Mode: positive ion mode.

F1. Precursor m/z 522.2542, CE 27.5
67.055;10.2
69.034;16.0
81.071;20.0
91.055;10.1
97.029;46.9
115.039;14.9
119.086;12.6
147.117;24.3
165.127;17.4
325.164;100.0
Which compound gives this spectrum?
Tentative composition C23H40NO12+.

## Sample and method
Species named by the depositors: Clematis chinensis
Acquired on: Q Exactive
Title: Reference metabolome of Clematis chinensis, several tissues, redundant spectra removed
